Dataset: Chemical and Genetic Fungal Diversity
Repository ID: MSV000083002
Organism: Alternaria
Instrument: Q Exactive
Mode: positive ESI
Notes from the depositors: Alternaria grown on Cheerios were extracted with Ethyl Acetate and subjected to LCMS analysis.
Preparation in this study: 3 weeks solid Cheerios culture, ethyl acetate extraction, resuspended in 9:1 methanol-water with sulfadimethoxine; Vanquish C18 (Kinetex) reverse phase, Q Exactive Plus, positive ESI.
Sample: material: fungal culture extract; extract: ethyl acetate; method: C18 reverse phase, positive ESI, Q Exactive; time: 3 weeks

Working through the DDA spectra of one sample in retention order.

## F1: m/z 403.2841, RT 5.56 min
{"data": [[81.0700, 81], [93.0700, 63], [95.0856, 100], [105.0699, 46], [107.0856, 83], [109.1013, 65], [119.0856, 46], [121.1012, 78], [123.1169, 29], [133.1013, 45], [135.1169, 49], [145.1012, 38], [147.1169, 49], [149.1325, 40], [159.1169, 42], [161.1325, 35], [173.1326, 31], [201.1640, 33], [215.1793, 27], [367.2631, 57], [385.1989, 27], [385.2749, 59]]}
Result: C25H38O4, [M+H]+: terpestacin or an isomer (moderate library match). C1(C)=CCCC(C)=CCC2(C)C(=O)C(=O)C(=C(C)CO)C2CCC(C)C(O)CC1.
Fragment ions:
- 81.0700: C6H9+
- 93.0700: C7H9+
- 95.0856: C7H11+
- 105.0699: C8H9+
- 107.0856: C8H11+
- 109.1013: C8H13+
- 119.0856: C9H11+
- 123.1169: C9H15+
- 133.1013: C10H13+
- 135.1169: C10H15+
- 145.1012: C11H13+
- 147.1169: C11H15+
- 149.1325: C11H17+
- 159.1169: C12H15+
- 161.1325: C12H17+
- 173.1326: C13H17+
- 367.2631: C25H35O2+
- 385.2749: C25H37O3+

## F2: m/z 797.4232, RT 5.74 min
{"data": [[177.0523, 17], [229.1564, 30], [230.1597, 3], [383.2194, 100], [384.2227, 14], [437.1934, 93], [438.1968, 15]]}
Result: Unknown.

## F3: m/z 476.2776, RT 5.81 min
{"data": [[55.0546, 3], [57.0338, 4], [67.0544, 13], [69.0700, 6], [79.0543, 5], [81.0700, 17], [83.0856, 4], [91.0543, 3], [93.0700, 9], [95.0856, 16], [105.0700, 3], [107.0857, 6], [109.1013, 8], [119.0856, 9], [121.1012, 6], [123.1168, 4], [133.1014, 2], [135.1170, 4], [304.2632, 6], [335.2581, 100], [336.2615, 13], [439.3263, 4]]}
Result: LPE 18:3, C23H42NO7P, [M+H]+; lysophosphatidylethanolamine by its class-specific fragments. Double-bond position and branching are not determined.
Fragment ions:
- 57.0338: C3H5O+
- 67.0544: C5H7+
- 69.0700: C5H9+
- 79.0543: C6H7+
- 81.0700: C6H9+
- 93.0700: C7H9+
- 95.0856: C7H11+
- 107.0857: C8H11+
- 109.1013: C8H13+
- 119.0856: C9H11+
- 123.1168: C9H15+
- 304.2632: C20H34NO+
- 335.2581: C21H35O3+

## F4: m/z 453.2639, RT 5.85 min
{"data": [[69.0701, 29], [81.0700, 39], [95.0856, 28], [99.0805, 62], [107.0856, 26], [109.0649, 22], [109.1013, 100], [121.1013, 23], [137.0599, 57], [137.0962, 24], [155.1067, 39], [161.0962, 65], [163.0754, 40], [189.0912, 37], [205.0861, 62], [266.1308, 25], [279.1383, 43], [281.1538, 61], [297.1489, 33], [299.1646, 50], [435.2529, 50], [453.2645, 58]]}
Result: The ion is C28H37O5+.
Fragment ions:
- 69.0701: C5H9+
- 81.0700: C6H9+
- 95.0856: C7H11+
- 99.0805: C6H11O+
- 107.0856: C8H11+
- 109.0649: C7H9O+
- 109.1013: C8H13+
- 137.0599: C8H9O2+
- 137.0962: C9H13O+
- 155.1067: C9H15O2+
- 161.0962: C11H13O+
- 163.0754: C10H11O2+
- 189.0912: C12H13O2+
- 205.0861: C12H13O3+
- 266.1308: C18H18O2+•
- 279.1383: C19H19O2+
- 281.1538: C19H21O2+
- 297.1489: C19H21O3+
- 299.1646: C19H23O3+
- 435.2529: C28H35O4+
- 453.2645: C28H37O5+ precursor

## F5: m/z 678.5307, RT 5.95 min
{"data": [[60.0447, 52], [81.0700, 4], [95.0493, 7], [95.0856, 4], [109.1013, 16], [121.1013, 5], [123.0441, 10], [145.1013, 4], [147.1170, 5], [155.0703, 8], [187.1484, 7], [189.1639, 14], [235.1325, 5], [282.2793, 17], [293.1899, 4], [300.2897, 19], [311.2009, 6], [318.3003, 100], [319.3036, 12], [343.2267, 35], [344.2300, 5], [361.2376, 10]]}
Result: Ion C40H72NO7+; neutral C40H71NO7, RDBE 6; structure open.
Fragment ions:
- 60.0447: C2H6NO+
- 81.0700: C6H9+
- 95.0493: C6H7O+
- 109.1013: C8H13+
- 123.0441: C7H7O2+
- 147.1170: C11H15+
- 155.0703: C8H11O3+
- 187.1484: C14H19+
- 189.1639: C14H21+
- 235.1325: C14H19O3+
- 282.2793: C18H36NO+
- 293.1899: C21H25O+
- 300.2897: C18H38NO2+
- 311.2009: C21H27O2+
- 318.3003: C18H40NO3+
- 343.2267: C22H31O3+
- 361.2376: C22H33O4+

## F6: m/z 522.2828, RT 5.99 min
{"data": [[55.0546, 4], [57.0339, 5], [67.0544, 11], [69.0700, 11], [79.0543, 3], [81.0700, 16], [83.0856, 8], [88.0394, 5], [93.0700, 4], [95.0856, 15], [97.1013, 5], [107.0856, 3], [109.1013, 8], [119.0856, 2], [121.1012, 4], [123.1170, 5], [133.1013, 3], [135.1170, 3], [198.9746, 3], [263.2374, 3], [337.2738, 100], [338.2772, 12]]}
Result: The ion is C24H45NO9P+. Class: Glycerophospholipids.
Fragment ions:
- 55.0546: C4H7+
- 57.0339: C3H5O+
- 67.0544: C5H7+
- 69.0700: C5H9+
- 81.0700: C6H9+
- 83.0856: C6H11+
- 88.0394: C3H6NO2+
- 93.0700: C7H9+
- 95.0856: C7H11+
- 97.1013: C7H13+
- 109.1013: C8H13+
- 123.1170: C9H15+
- 337.2738: C21H37O3+

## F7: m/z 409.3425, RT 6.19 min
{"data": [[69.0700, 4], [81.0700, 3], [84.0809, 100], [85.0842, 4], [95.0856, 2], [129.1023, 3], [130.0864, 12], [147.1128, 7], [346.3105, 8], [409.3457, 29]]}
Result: C24H45N2O3+; most likely C24H44N2O3 as [M+H]+. No structure assigned. Class: Carboxylic acids and derivatives.
Fragment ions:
- 84.0809: C5H10N+
- 130.0864: C6H12NO2+
- 147.1128: C6H15N2O2+
- 346.3105: C23H40NO+
- 409.3457: C24H45N2O3+ precursor

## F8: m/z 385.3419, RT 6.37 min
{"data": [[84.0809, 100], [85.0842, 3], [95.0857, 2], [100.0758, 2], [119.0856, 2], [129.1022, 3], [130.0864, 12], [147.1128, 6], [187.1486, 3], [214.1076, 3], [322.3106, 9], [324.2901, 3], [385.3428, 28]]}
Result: Level 3: C22H44N2O3 | [M+H]+ | Lys-C16:0 or isomer | CCCCCCCCCCCCCCCC(=O)NC(CCCCN)C(=O)O Branching and double-bond position are not determined by this spectrum.
Fragment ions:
- 84.0809: C5H10N+
- 95.0857: C7H11+
- 129.1022: C6H13N2O+
- 130.0864: C6H12NO2+
- 147.1128: C6H15N2O2+
- 385.3428: C22H45N2O3+ precursor

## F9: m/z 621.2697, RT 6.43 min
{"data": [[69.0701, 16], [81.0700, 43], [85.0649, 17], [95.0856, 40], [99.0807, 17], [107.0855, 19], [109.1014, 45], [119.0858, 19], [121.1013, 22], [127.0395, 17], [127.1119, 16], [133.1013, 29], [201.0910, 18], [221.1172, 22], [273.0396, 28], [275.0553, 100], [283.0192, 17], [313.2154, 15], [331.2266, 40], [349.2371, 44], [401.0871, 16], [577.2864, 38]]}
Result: C35H41O10+ fits the precursor and fragments; [M+H]+ of C35H40O10. Structure not assigned.
Fragment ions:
- 69.0701: C5H9+
- 81.0700: C6H9+
- 85.0649: C5H9O+
- 95.0856: C7H11+
- 99.0807: C6H11O+
- 107.0855: C8H11+
- 109.1014: C8H13+
- 119.0858: C9H11+
- 127.0395: C6H7O3+
- 127.1119: C8H15O+
- 133.1013: C10H13+
- 201.0910: C13H13O2+
- 221.1172: C13H17O3+
- 273.0396: C14H9O6+
- 275.0553: C14H11O6+
- 313.2154: C21H29O2+
- 331.2266: C21H31O3+
- 349.2371: C21H33O4+
- 401.0871: C20H17O9+

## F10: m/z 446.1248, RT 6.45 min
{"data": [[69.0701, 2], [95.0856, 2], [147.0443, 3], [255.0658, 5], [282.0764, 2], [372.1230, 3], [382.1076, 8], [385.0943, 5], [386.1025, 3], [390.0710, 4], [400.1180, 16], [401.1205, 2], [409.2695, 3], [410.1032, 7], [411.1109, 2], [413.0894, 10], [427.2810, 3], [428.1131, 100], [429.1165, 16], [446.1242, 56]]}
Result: C25H20NO7+; most likely C25H19NO7 as [M+H]+. No structure assigned.
Fragment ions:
- 255.0658: C15H11O4+
- 382.1076: C24H16NO4+
- 400.1180: C24H18NO5+
- 410.1032: C25H16NO5+
- 428.1131: C25H18NO6+
- 446.1242: C25H20NO7+ precursor

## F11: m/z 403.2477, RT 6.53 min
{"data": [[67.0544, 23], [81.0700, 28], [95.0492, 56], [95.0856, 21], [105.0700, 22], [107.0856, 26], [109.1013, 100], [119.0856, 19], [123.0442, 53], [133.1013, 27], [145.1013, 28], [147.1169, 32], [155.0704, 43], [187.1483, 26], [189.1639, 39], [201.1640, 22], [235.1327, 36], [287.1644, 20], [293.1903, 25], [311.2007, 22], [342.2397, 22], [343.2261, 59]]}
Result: C24H35O5+; most likely C24H34O5 as [M+H]+. No structure assigned. Class: Prenol lipids.
Fragment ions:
- 67.0544: C5H7+
- 81.0700: C6H9+
- 95.0492: C6H7O+
- 95.0856: C7H11+
- 105.0700: C8H9+
- 107.0856: C8H11+
- 109.1013: C8H13+
- 119.0856: C9H11+
- 123.0442: C7H7O2+
- 133.1013: C10H13+
- 145.1013: C11H13+
- 147.1169: C11H15+
- 155.0704: C8H11O3+
- 187.1483: C14H19+
- 189.1639: C14H21+
- 201.1640: C15H21+
- 235.1327: C14H19O3+
- 287.1644: C18H23O3+
- 293.1903: C21H25O+
- 311.2007: C21H27O2+
- 343.2261: C22H31O3+

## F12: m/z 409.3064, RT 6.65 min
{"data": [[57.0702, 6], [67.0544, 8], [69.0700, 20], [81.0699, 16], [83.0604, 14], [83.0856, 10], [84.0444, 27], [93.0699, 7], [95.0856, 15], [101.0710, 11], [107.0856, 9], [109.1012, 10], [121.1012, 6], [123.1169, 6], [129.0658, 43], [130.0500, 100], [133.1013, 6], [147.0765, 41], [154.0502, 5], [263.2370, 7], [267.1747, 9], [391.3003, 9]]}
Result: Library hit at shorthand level: FA 18:2 amide of glutamine | C23H40N2O4 | [M+H]+. The chain is known only by its carbons and double bonds. Class: N-acyl amide.
Fragment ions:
- 57.0702: C4H9+
- 67.0544: C5H7+
- 69.0700: C5H9+
- 81.0699: C6H9+
- 83.0604: C4H7N2+
- 83.0856: C6H11+
- 84.0444: C4H6NO+
- 93.0699: C7H9+
- 95.0856: C7H11+
- 101.0710: C4H9N2O+
- 107.0856: C8H11+
- 109.1012: C8H13+
- 123.1169: C9H15+
- 129.0658: C5H9N2O2+
- 130.0500: C5H8NO3+
- 133.1013: C10H13+
- 147.0765: C5H11N2O3+
- 263.2370: C18H31O+

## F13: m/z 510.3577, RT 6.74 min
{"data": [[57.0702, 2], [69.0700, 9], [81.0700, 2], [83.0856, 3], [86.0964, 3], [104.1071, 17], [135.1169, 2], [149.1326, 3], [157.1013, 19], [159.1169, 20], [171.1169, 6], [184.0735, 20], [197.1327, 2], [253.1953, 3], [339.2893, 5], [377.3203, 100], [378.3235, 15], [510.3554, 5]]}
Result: C32H48NO4+; most likely C32H47NO4 as [M+H]+. No structure assigned.
Fragment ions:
- 69.0700: C5H9+
- 104.1071: C5H14NO+
- 157.1013: C12H13+
- 159.1169: C12H15+
- 171.1169: C13H15+
- 184.0735: C9H12O4+•
- 339.2893: C21H39O3+
- 377.3203: C28H41+
- 510.3554: C32H48NO4+ precursor

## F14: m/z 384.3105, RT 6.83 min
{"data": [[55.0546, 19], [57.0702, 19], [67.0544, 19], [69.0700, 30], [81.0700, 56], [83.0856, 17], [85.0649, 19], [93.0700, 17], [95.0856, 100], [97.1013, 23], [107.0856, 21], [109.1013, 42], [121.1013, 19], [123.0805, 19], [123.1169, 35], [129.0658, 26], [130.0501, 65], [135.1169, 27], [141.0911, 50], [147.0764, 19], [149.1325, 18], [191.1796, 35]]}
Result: The ion is C22H42NO4+.
Fragment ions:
- 55.0546: C4H7+
- 57.0702: C4H9+
- 67.0544: C5H7+
- 69.0700: C5H9+
- 81.0700: C6H9+
- 83.0856: C6H11+
- 85.0649: C5H9O+
- 93.0700: C7H9+
- 95.0856: C7H11+
- 97.1013: C7H13+
- 107.0856: C8H11+
- 109.1013: C8H13+
- 123.0805: C8H11O+
- 123.1169: C9H15+
- 135.1169: C10H15+
- 141.0911: C8H13O2+
- 149.1325: C11H17+
- 191.1796: C14H23+

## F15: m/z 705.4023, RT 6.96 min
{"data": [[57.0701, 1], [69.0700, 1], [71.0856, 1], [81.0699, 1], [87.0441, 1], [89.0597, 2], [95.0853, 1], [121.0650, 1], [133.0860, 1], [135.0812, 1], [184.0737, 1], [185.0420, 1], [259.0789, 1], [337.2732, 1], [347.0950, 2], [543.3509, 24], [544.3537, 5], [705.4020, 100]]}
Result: C33H62NaO14+; most likely C33H62O14 as [M+Na]+. No structure assigned. Class: Glycerolipids.
Fragment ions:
- 71.0856: C5H11+
- 89.0597: C4H9O2+
- 133.0860: C6H13O3+
- 347.0950: C12H20NaO10+
- 543.3509: C27H52NaO9+
- 705.4020: C33H62NaO14+ precursor

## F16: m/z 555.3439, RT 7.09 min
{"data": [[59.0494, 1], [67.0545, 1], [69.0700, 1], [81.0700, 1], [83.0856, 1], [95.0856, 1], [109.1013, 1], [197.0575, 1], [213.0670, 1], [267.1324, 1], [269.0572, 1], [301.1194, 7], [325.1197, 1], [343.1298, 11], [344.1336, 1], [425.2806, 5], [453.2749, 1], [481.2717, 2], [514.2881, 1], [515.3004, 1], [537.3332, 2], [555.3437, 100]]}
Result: C27H52N2NaO6S+; most likely C27H52N2O6S as [M+Na]+. No structure assigned.
Fragment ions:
- 59.0494: C3H7O+
- 67.0545: C5H7+
- 69.0700: C5H9+
- 81.0700: C6H9+
- 83.0856: C6H11+
- 95.0856: C7H11+
- 109.1013: C8H13+
- 267.1324: C11H20N2NaO4+
- 325.1197: C13H22N2NaO4S+
- 343.1298: C13H24N2NaO5S+
- 425.2806: C21H42N2NaO3S+
- 453.2749: C22H42N2NaO4S+
- 481.2717: C23H42N2NaO5S+
- 537.3332: C27H50N2NaO5S+
- 555.3437: C27H52N2NaO6S+ precursor
Ranked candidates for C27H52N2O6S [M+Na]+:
- CCCCCCCCCCCCCC(O)CC(=O)SCCNC(=O)CCNC(=O)C(O)C(C)(C)CO (in silico), p=9%
- CC(C)CCCCCCCCCCC(O)CC(=O)SCCNC(=O)CCNC(=O)C(O)C(C)(C)CO (in silico), p=3%
- other, p=88%

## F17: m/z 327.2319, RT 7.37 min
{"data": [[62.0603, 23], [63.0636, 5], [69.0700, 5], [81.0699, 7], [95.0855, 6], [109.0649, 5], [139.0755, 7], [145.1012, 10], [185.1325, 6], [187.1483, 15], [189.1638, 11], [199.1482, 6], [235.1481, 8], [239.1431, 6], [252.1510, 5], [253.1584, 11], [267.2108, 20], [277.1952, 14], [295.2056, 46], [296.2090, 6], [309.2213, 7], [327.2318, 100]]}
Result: The ion is C22H31O2+.
Fragment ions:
- 69.0700: C5H9+
- 81.0699: C6H9+
- 95.0855: C7H11+
- 109.0649: C7H9O+
- 139.0755: C8H11O2+
- 145.1012: C11H13+
- 185.1325: C14H17+
- 187.1483: C14H19+
- 189.1638: C14H21+
- 199.1482: C15H19+
- 239.1431: C17H19O+
- 252.1510: C18H20O+•
- 253.1584: C18H21O+
- 267.2108: C20H27+
- 277.1952: C21H25+
- 295.2056: C21H27O+
- 309.2213: C22H29O+
- 327.2318: C22H31O2+ precursor

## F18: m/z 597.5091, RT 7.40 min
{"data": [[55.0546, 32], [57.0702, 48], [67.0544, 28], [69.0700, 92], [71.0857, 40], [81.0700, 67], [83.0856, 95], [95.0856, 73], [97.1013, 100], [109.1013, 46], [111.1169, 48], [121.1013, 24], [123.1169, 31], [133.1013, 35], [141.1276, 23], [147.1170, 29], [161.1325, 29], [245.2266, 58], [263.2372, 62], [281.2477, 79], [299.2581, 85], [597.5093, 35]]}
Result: The ion is C36H69O6+.
Fragment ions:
- 55.0546: C4H7+
- 57.0702: C4H9+
- 67.0544: C5H7+
- 69.0700: C5H9+
- 71.0857: C5H11+
- 81.0700: C6H9+
- 83.0856: C6H11+
- 95.0856: C7H11+
- 97.1013: C7H13+
- 109.1013: C8H13+
- 111.1169: C8H15+
- 123.1169: C9H15+
- 133.1013: C10H13+
- 141.1276: C9H17O+
- 147.1170: C11H15+
- 161.1325: C12H17+
- 245.2266: C18H29+
- 263.2372: C18H31O+
- 281.2477: C18H33O2+
- 299.2581: C18H35O3+
- 597.5093: C36H69O6+ precursor

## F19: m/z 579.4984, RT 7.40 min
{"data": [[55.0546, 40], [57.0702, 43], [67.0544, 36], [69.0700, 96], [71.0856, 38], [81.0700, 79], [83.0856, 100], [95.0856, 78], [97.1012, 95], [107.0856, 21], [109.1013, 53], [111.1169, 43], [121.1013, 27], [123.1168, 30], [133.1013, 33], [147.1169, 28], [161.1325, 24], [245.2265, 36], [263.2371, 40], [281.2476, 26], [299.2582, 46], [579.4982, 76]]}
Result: The ion is C36H67O5+. Another ion of the same compound would help confirm this.
Fragment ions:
- 55.0546: C4H7+
- 57.0702: C4H9+
- 67.0544: C5H7+
- 69.0700: C5H9+
- 71.0856: C5H11+
- 81.0700: C6H9+
- 83.0856: C6H11+
- 95.0856: C7H11+
- 97.1012: C7H13+
- 107.0856: C8H11+
- 109.1013: C8H13+
- 111.1169: C8H15+
- 123.1168: C9H15+
- 133.1013: C10H13+
- 147.1169: C11H15+
- 161.1325: C12H17+
- 245.2265: C18H29+
- 263.2371: C18H31O+
- 281.2476: C18H33O2+
- 299.2582: C18H35O3+
- 579.4982: C36H67O5+ precursor

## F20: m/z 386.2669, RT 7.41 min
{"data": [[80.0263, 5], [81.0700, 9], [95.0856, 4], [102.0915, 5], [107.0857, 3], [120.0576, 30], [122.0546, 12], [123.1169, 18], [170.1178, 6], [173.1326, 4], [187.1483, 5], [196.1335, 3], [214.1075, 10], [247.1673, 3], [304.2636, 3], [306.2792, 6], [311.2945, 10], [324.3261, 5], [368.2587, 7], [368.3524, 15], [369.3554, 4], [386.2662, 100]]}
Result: The ion is C22H37NNaO3+. Another ion of the same compound would help confirm this.
Fragment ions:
- 80.0263: C5H4O+•
- 81.0700: C6H9+
- 95.0856: C7H11+
- 102.0915: C5H12NO+
- 107.0857: C8H11+
- 120.0576: C8H8O+•
- 123.1169: C9H15+
- 170.1178: C9H16NO2+
- 173.1326: C13H17+
- 187.1483: C14H19+
- 196.1335: C11H18NO2+
- 247.1673: C14H24NaO2+
- 304.2636: C20H34NO+
- 306.2792: C20H36NO+
- 386.2662: C22H37NNaO3+ precursor

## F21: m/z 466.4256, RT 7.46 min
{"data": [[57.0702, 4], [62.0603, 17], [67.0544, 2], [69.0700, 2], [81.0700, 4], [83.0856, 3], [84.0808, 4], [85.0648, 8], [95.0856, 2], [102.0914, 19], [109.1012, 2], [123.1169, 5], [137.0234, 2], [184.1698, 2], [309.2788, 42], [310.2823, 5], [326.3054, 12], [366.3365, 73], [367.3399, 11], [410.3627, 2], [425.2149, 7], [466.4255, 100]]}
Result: C29H56NO3+; most likely C29H55NO3 as [M+H]+. No structure assigned. Class: Fatty Acyls.
Fragment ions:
- 57.0702: C4H9+
- 62.0603: C2H8NO+
- 81.0700: C6H9+
- 83.0856: C6H11+
- 84.0808: C5H10N+
- 85.0648: C5H9O+
- 102.0914: C5H12NO+
- 123.1169: C9H15+
- 309.2788: C20H37O2+
- 326.3054: C20H40NO2+
- 366.3365: C23H44NO2+
- 466.4255: C29H56NO3+ precursor
Ranked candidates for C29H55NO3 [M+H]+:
- CCCCCCCCC=CCCCCCCCC(=O)OCCN1C(C)(C)CC(O)CC1(C)C (in silico), p=17%
- other, p=83%

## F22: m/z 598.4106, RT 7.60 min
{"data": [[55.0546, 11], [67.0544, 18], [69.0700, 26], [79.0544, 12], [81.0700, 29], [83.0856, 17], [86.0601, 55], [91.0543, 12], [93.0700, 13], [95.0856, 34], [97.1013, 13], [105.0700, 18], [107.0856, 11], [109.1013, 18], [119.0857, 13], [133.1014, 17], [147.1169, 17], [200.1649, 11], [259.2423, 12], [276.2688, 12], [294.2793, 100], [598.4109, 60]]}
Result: The ion is C36H56NO6+.
Fragment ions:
- 55.0546: C4H7+
- 67.0544: C5H7+
- 69.0700: C5H9+
- 79.0544: C6H7+
- 81.0700: C6H9+
- 83.0856: C6H11+
- 86.0601: C4H8NO+
- 91.0543: C7H7+
- 93.0700: C7H9+
- 95.0856: C7H11+
- 97.1013: C7H13+
- 105.0700: C8H9+
- 107.0856: C8H11+
- 109.1013: C8H13+
- 119.0857: C9H11+
- 133.1014: C10H13+
- 147.1169: C11H15+
- 200.1649: C11H22NO2+
- 259.2423: C19H31+
- 276.2688: C19H34N+
- 294.2793: C19H36NO+
- 598.4109: C36H56NO6+ precursor

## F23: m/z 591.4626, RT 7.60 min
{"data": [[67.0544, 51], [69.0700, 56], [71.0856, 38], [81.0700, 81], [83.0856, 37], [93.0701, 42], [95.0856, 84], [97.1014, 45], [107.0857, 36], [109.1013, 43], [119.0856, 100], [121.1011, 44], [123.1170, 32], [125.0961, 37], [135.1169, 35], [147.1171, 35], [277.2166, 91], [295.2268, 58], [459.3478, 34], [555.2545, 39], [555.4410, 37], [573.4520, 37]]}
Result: The ion is C36H63O6+.
Fragment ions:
- 67.0544: C5H7+
- 69.0700: C5H9+
- 71.0856: C5H11+
- 81.0700: C6H9+
- 83.0856: C6H11+
- 93.0701: C7H9+
- 95.0856: C7H11+
- 97.1014: C7H13+
- 107.0857: C8H11+
- 109.1013: C8H13+
- 119.0856: C9H11+
- 123.1170: C9H15+
- 125.0961: C8H13O+
- 135.1169: C10H15+
- 147.1171: C11H15+
- 277.2166: C18H29O2+
- 295.2268: C18H31O3+
- 459.3478: C29H47O4+
- 555.4410: C36H59O4+
- 573.4520: C36H61O5+

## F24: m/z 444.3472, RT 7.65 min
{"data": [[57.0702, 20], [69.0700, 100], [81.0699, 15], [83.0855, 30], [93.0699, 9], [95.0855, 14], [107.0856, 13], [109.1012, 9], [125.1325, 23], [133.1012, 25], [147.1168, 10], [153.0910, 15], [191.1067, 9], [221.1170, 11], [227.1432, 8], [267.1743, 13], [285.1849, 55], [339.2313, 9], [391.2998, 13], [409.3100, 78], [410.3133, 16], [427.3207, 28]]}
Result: The ion is C28H46NO3+.
Fragment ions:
- 57.0702: C4H9+
- 69.0700: C5H9+
- 81.0699: C6H9+
- 83.0855: C6H11+
- 93.0699: C7H9+
- 95.0855: C7H11+
- 107.0856: C8H11+
- 109.1012: C8H13+
- 125.1325: C9H17+
- 133.1012: C10H13+
- 147.1168: C11H15+
- 153.0910: C9H13O2+
- 191.1067: C12H15O2+
- 221.1170: C13H17O3+
- 227.1432: C16H19O+
- 285.1849: C19H25O2+
- 391.2998: C28H39O+
- 409.3100: C28H41O2+
- 427.3207: C28H43O3+

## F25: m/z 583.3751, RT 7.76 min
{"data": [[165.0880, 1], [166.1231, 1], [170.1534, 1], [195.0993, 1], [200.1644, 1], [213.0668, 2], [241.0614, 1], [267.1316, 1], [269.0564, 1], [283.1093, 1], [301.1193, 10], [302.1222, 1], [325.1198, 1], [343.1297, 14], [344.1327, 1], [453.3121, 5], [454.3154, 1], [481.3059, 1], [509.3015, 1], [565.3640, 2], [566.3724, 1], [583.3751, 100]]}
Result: C29H56N2NaO6S+; most likely C29H56N2O6S as [M+Na]+. No structure assigned.
Fragment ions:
- 195.0993: C9H16NaO3+
- 200.1644: C11H22NO2+
- 267.1316: C11H20N2NaO4+
- 325.1198: C13H22N2NaO4S+
- 343.1297: C13H24N2NaO5S+
- 453.3121: C23H46N2NaO3S+
- 481.3059: C24H46N2NaO4S+
- 509.3015: C25H46N2NaO5S+
- 565.3640: C29H54N2NaO5S+
- 583.3751: C29H56N2NaO6S+ precursor
Ranked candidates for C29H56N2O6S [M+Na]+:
- CCCCCCCCCCCCCCCC(O)CC(=O)SCCNC(=O)CCNC(=O)C(O)C(C)(C)CO (in silico), p=22%
- other, p=78%
